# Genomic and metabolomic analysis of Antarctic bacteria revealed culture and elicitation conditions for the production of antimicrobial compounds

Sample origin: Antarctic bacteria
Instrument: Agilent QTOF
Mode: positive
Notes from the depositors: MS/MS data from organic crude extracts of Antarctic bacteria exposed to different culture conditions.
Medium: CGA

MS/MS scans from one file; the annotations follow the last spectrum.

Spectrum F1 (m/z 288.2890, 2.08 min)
[115.052,0.11] | [78.046,0.10] | [70.064,0.18] | [57.070,1.00] C4H9+
Spectrum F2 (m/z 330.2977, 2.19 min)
[239.071,0.07] | [169.100,0.07] | [142.071,0.14] | [134.029,0.08] | [105.068,0.14] C8H9+ | [105.040,0.08] | [93.065,0.15] | [91.050,0.12] | [88.073,0.16] | [87.043,0.57] C4H7O2+ | [78.040,0.07] | [77.038,0.13] C6H5+ | [70.063,1.00] C4H8N+ | [68.047,0.17] | [65.038,0.19] C5H5+ | [58.063,0.15] C3H8N+ | [57.068,0.24] C4H9+ | [56.051,0.18]
Spectrum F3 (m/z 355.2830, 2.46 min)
[322.206,0.06] | [170.095,0.06] | [98.055,0.05] | [95.082,0.06] | [87.043,0.32] C4H7O2+ | [83.046,0.11] | [81.068,0.47] C6H9+ | [79.052,0.20] | [77.041,0.17] | [71.048,0.06] C4H7O+ | [70.066,0.08] | [67.054,0.19] C5H7+ | [58.079,0.22] | [58.038,0.18] | [57.069,0.87] C4H9+ | [57.033,0.29] C3H5O+ | [55.055,1.00] C4H7+ | [51.023,0.09] C4H3+
Spectrum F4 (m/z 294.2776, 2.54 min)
[292.102,0.03] | [135.010,0.04] | [93.067,0.05] | [92.055,0.07] | [91.056,0.06] C7H7+ | [83.084,0.04] | [82.064,0.04] | [79.051,0.20] | [77.034,0.07] | [71.050,0.04] C4H7O+ | [69.068,0.07] C5H9+ | [67.054,0.42] C5H7+ | [58.070,0.06] | [57.059,0.04] | [56.056,0.06] | [55.053,1.00] C4H7+ | [55.017,0.05] C3H3O+ | [53.038,0.18] C4H5+
Spectrum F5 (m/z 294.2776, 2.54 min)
[169.100,0.03] | [91.050,0.06] | [82.062,0.08] | [81.068,0.05] C6H9+ | [79.052,0.34] | [77.037,0.32] C6H5+ | [70.066,0.03] | [69.069,0.16] C5H9+ | [67.054,0.22] C5H7+ | [67.021,0.07] | [65.034,0.07] | [58.030,0.03] | [56.054,0.19] | [55.053,1.00] C4H7+ | [55.015,0.11] | [53.038,0.06] C4H5+
Spectrum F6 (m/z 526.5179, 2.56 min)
[447.136,0.04] | [139.052,0.05] | [107.056,0.04] | [106.084,0.05] | [99.041,0.04] | [95.083,0.08] | [88.074,0.39] | [85.100,0.09] C6H13+ | [83.084,0.10] C6H11+ | [81.074,0.04] | [77.036,0.04] | [73.027,0.09] C3H5O2+ | [71.084,0.31] C5H11+ | [70.064,0.54] | [69.071,0.06] C5H9+ | [67.054,0.05] C5H7+ | [57.069,1.00] C4H9+ | [55.053,0.08] C4H7+
Spectrum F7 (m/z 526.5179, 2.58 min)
[361.240,0.04] | [226.050,0.05] | [109.049,0.05] | [106.082,0.05] | [102.091,0.04] | [95.085,0.06] C7H11+ | [89.047,0.04] | [88.076,0.35] | [85.098,0.08] | [83.086,0.04] | [81.071,0.04] | [73.026,0.04] | [71.085,0.40] C5H11+ | [70.065,0.51] | [67.051,0.06] | [58.071,0.12] | [57.069,1.00] C4H9+ | [55.054,0.28] C4H7+
Spectrum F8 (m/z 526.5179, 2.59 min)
[203.249,0.04] | [95.082,0.05] | [88.076,0.18] | [86.056,0.07] | [85.101,0.13] C6H13+ | [83.083,0.12] | [81.067,0.09] | [73.027,0.05] C3H5O2+ | [72.087,0.09] | [71.085,0.43] C5H11+ | [70.065,0.40] | [68.051,0.06] | [67.053,0.08] C5H7+ | [60.044,0.05] | [58.071,0.10] | [58.062,0.04] | [57.069,1.00] C4H9+ | [55.054,0.09] C4H7+
Spectrum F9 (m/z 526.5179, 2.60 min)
[278.098,0.03] | [249.147,0.03] | [108.089,0.03] | [106.090,0.04] | [102.089,0.05] | [95.084,0.07] C7H11+ | [88.075,0.35] | [85.101,0.06] C6H13+ | [81.069,0.10] C6H9+ | [71.085,0.11] C5H11+ | [71.049,0.05] C4H7O+ | [70.064,0.38] | [69.071,0.04] C5H9+ | [68.058,0.05] | [67.052,0.06] C5H7+ | [58.071,0.03] | [57.069,1.00] C4H9+ | [55.053,0.16] C4H7+
Spectrum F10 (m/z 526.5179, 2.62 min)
[147.081,0.07] | [107.090,0.04] | [106.086,0.09] | [102.089,0.09] | [89.076,0.05] | [89.058,0.11] | [88.075,0.46] | [81.069,0.10] C6H9+ | [79.055,0.11] C6H7+ | [72.086,0.04] | [71.086,0.26] C5H11+ | [71.067,0.07] | [70.064,0.60] | [69.068,0.07] | [60.043,0.07] | [58.073,0.17] | [57.070,1.00] C4H9+ | [55.054,0.20] C4H7+
Spectrum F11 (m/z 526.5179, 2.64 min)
[283.258,0.03] | [237.103,0.05] | [181.069,0.03] | [106.084,0.05] | [102.091,0.12] | [95.083,0.03] | [89.059,0.12] | [88.077,0.18] | [85.104,0.05] | [83.083,0.07] | [71.085,0.20] C5H11+ | [70.065,0.41] | [69.068,0.08] | [68.051,0.09] | [67.054,0.04] C5H7+ | [58.073,0.09] | [57.070,1.00] C4H9+ | [55.056,0.10] C4H7+
Spectrum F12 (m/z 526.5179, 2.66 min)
[283.259,0.03] | [106.086,0.07] | [103.090,0.04] | [102.093,0.04] | [97.103,0.05] | [91.050,0.04] | [89.075,0.03] | [88.075,0.42] | [85.100,0.11] C6H13+ | [83.083,0.03] | [81.072,0.03] | [72.086,0.07] | [71.085,0.29] C5H11+ | [70.065,0.42] | [69.069,0.11] C5H9+ | [67.051,0.06] | [57.069,1.00] C4H9+ | [55.053,0.07] C4H7+
Spectrum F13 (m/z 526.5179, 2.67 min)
[283.255,0.04] | [172.071,0.04] | [106.083,0.05] | [102.089,0.04] | [95.083,0.12] | [89.077,0.05] | [88.075,0.26] | [85.100,0.13] C6H13+ | [81.069,0.09] C6H9+ | [79.052,0.05] | [73.027,0.06] C3H5O2+ | [71.085,0.32] C5H11+ | [70.064,0.58] | [69.069,0.05] C5H9+ | [67.052,0.12] | [58.073,0.07] | [57.069,1.00] C4H9+ | [55.053,0.20] C4H7+
Spectrum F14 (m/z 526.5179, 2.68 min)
[509.881,0.02] | [487.962,0.02] | [283.260,0.04] C18H35O2+ | [102.065,0.02] | [88.076,0.39] | [85.101,0.05] C6H13+ | [83.089,0.03] | [81.070,0.06] C6H9+ | [71.085,0.16] C5H11+ | [70.064,0.37] | [69.070,0.06] C5H9+ | [67.054,0.03] | [62.057,0.03] | [58.076,0.05] | [57.069,1.00] C4H9+ | [57.035,0.03] | [56.046,0.03] | [55.052,0.12] C4H7+
Spectrum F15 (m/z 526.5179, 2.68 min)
[344.194,0.08] | [109.098,0.09] | [106.084,0.07] | [102.089,0.16] | [95.083,0.12] | [89.083,0.07] | [88.074,0.63] | [85.100,0.12] C6H13+ | [81.070,0.06] C6H9+ | [74.058,0.07] | [73.028,0.11] C3H5O2+ | [72.090,0.05] | [71.084,0.36] C5H11+ | [70.064,0.72] | [69.070,0.20] C5H9+ | [58.071,0.15] | [57.069,1.00] C4H9+ | [55.054,0.25] C4H7+
Spectrum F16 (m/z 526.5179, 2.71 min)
[476.900,0.04] | [286.212,0.04] | [102.092,0.06] | [101.100,0.05] | [95.085,0.04] | [89.075,0.06] | [88.075,0.41] | [85.101,0.05] C6H13+ | [83.046,0.04] | [81.068,0.11] C6H9+ | [72.087,0.06] | [71.083,0.25] | [70.064,0.63] | [69.069,0.11] C5H9+ | [60.043,0.04] | [58.070,0.07] | [57.070,1.00] C4H9+ | [55.054,0.15] C4H7+
Spectrum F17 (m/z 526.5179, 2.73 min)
[314.017,0.03] | [283.259,0.03] | [117.062,0.03] | [102.092,0.12] | [95.081,0.09] | [88.075,0.24] | [86.100,0.04] | [85.101,0.05] C6H13+ | [73.028,0.04] C3H5O2+ | [71.085,0.20] C5H11+ | [71.051,0.03] | [70.065,0.45] | [69.067,0.06] | [59.049,0.03] | [58.066,0.06] | [57.070,1.00] C4H9+ | [56.057,0.03] | [55.053,0.10] C4H7+
Spectrum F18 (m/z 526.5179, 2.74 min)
[283.255,0.07] | [147.072,0.04] | [106.086,0.05] | [102.090,0.07] | [95.083,0.11] | [89.077,0.04] | [88.074,0.23] | [85.099,0.07] C6H13+ | [83.083,0.04] | [71.085,0.24] C5H11+ | [71.066,0.04] | [70.064,0.51] | [69.070,0.07] C5H9+ | [67.054,0.16] C5H7+ | [58.065,0.06] | [57.069,1.00] C4H9+ | [56.051,0.04] | [55.053,0.10] C4H7+
Spectrum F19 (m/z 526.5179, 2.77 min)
[163.109,0.04] | [106.084,0.04] | [102.089,0.08] | [93.068,0.03] | [91.049,0.05] | [88.075,0.24] | [86.069,0.04] | [85.097,0.07] | [83.088,0.03] | [81.069,0.08] C6H9+ | [74.058,0.03] | [71.085,0.30] C5H11+ | [70.064,0.61] | [69.068,0.08] C5H9+ | [67.054,0.09] C5H7+ | [58.072,0.03] | [57.069,1.00] C4H9+ | [55.053,0.07] C4H7+
Spectrum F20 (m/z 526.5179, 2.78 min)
[284.267,0.03] | [106.085,0.04] | [102.089,0.04] | [98.095,0.03] | [97.099,0.07] C7H13+ | [95.083,0.06] | [89.078,0.03] | [88.075,0.43] | [85.099,0.09] C6H13+ | [81.068,0.08] C6H9+ | [73.026,0.04] | [71.085,0.30] C5H11+ | [70.064,0.48] | [69.070,0.09] C5H9+ | [67.054,0.06] C5H7+ | [58.073,0.03] | [57.069,1.00] C4H9+ | [55.054,0.04]

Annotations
F1 (288.2890): Composition C17H38NO2+; not identified further. Likely class: Fatty Acyls. (p = 0.95).
Possible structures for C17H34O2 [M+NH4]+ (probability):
- 32% Nonyl octanoate, CCCCCCCCCOC(=O)CCCCCCC
- 5% 7-methyloctyl 6-methylheptanoate, CC(C)CCCCCCOC(=O)CCCCC(C)C
- 63% something else
F2 (330.2977): Composition C19H40NO3+; not identified further.
F3 (355.2830): Composition C21H39O4+; not identified further.
F4 (294.2776): Composition C19H36NO+; not identified further. (p = 1.00)
F5 (294.2776): Composition C19H36NO+; not identified further. (p = 1.00)
F6 (526.5179): Composition C33H68NO3+; not identified further.
F7 (526.5179): Composition C33H68NO3+; not identified further.
F8 (526.5179): Composition C33H68NO3+; not identified further.
F9 (526.5179): Composition C33H68NO3+; not identified further.
F10 (526.5179): Composition C33H68NO3+; not identified further. (p = 0.96)
F11 (526.5179): Composition C33H68NO3+; not identified further. (p = 0.96)
F12 (526.5179): Composition C33H68NO3+; not identified further. (p = 0.96)
F13 (526.5179): Composition C33H68NO3+; not identified further. (p = 0.96)
F14 (526.5179): Composition C33H68NO3+; not identified further. (p = 0.96)
F15 (526.5179): Composition C33H68NO3+; not identified further. (p = 0.96)
F16 (526.5179): Composition C33H68NO3+; not identified further. (p = 0.96)
F17 (526.5179): Composition C33H68NO3+; not identified further.
F18 (526.5179): Composition C33H68NO3+; not identified further.
F19 (526.5179): Composition C33H68NO3+; not identified further.
F20 (526.5179): Composition C33H68NO3+; not identified further. (p = 0.96)
